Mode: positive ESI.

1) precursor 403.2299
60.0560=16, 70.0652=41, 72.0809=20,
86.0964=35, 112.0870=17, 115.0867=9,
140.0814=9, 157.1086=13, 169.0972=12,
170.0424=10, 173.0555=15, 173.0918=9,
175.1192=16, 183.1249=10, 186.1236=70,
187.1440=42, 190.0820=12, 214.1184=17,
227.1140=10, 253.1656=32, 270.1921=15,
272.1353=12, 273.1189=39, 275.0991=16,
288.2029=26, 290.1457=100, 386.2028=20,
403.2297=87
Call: Likely formula C16H30N6O6 ([M+H]+, ion C16H31N6O6+). Estimated probability 0.97. Eluted at 96 s.
Assigned peaks: 70.0652 C4H8N+ | 72.0809 C4H10N+ | 86.0964 C5H12N+ | 112.0870 C5H10N3+ | 115.0867 C5H11N2O+ | 140.0814 C6H10N3O+ | 157.1086 C6H13N4O+ | 169.0972 C8H13N2O2+ | 173.0555 C6H9N2O4+ | 173.0918 C7H13N2O3+ | 175.1192 C6H15N4O2+ | 186.1236 C8H16N3O2+ | 187.1440 C9H19N2O2+ | 190.0820 C6H12N3O4+ | 214.1184 C9H16N3O3+ | 227.1140 C9H15N4O3+ | 253.1656 C12H21N4O2+ | 270.1921 C12H24N5O2+ | 272.1353 C10H18N5O4+ | 273.1189 C10H17N4O5+ | 275.0991 C9H15N4O6+ | 288.2029 C12H26N5O3+ | 290.1457 C10H20N5O5+ | 386.2028 C16H28N5O6+ | 403.2297 C16H31N6O6+ (precursor)

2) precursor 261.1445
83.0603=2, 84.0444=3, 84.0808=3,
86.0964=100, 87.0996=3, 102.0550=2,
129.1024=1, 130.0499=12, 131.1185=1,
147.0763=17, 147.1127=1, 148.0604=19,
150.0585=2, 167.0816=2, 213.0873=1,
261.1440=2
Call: [M+H]+ of Leu-Glu (C11H20N2O5); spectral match. CC(C)CC(N)C(=O)NC(CCC(=O)O)C(=O)O The isomer Isoleucylglutamate (CCC(C)C(N)C(=O)NC(CCC(=O)O)C(=O)O) fits about as well. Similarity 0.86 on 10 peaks. Eluted at 96 s.
Assigned peaks: 84.0444 C4H6NO+ | 84.0808 C5H10N+ | 86.0964 C5H12N+ | 102.0550 C4H8NO2+ | 129.1024 C6H13N2O+ | 130.0499 C5H8NO3+ | 147.0763 C5H11N2O3+ | 147.1127 C6H15N2O2+ | 148.0604 C5H10NO4+ | 261.1440 C11H21N2O5+ (precursor)

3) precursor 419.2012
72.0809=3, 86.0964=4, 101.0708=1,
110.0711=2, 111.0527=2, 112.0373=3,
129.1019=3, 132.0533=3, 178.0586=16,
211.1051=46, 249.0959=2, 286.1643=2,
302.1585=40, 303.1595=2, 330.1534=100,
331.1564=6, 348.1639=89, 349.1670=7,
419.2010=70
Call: Likely formula C17H28N6O5 ([M+Na]+, ion C17H28N6NaO5+). Estimated probability 0.98. Eluted at 96 s.
Assigned peaks: 86.0964 C5H12N+ | 178.0586 C6H9N3NaO2+ | 211.1051 C8H16N2NaO3+ | 302.1585 C13H21N5NaO2+ | 330.1534 C14H21N5NaO3+ | 348.1639 C14H23N5NaO4+ | 419.2010 C17H28N6NaO5+ (precursor)

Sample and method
Species named by the depositors: Mammalia
Acquired on: Q Exactive
Material: in vitro digested food
Extract: 50% methanol
Method: LC-MS/MS, Q Exactive, DDA
Dataset: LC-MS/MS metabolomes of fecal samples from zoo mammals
Keywords: Feces
